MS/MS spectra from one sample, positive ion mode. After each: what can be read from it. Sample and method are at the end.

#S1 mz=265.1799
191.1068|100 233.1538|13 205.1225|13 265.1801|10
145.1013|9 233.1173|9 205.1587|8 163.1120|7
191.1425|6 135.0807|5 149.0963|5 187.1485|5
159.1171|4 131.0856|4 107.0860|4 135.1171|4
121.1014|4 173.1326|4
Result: The ion is C16H25O3+. RT 9.9 min.

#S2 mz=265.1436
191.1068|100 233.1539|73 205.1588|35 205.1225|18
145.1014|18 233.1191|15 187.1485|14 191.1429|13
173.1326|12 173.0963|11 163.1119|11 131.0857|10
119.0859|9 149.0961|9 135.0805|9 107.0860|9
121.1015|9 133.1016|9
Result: Likely formula C15H20O4 ([M+H]+, ion C15H21O4+). RT 10.0 min.

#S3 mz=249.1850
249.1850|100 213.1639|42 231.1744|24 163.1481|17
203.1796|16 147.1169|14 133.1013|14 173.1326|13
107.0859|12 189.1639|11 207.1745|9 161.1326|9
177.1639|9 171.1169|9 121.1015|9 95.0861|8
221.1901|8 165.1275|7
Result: The ion is C16H25O2+. RT 9.9 min.

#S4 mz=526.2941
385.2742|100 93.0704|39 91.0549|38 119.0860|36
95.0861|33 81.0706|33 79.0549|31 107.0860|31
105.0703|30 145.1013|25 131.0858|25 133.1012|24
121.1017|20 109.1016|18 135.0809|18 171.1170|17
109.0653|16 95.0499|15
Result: LPE 22:6, C27H44NO7P, [M+H]+; lysophosphatidylethanolamine by its class-specific fragments. RT 9.9 min.

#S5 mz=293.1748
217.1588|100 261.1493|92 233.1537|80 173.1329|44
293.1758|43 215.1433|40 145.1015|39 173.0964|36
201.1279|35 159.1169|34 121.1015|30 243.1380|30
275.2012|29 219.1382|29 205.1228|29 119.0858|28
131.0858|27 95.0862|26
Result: The ion is C17H25O4+. RT 9.9 min.

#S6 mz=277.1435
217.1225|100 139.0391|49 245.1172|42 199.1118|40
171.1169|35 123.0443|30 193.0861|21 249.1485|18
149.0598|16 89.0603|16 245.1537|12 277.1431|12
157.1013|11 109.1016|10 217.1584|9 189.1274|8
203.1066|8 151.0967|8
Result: The ion is C16H21O4+. RT 10.0 min.

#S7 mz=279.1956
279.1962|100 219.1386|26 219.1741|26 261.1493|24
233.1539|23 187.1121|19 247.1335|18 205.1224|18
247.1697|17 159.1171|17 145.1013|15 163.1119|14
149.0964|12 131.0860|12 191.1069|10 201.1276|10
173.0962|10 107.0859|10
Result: The ion is C17H27O3+. RT 9.9 min.

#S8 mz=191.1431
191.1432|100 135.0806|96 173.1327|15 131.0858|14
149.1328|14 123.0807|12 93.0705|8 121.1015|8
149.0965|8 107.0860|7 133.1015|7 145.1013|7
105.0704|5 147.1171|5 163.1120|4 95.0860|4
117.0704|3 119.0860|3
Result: The ion is C13H19O+. RT 10.0 min.

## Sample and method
Source given for the study: environmental samples
Instrument: Q Exactive
Setting: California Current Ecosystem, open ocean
Material: seawater dissolved organic matter
Extract: solid-phase extraction, PPL cartridge
Data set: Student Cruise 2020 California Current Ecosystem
Tags: DOM, Ocean, CCE
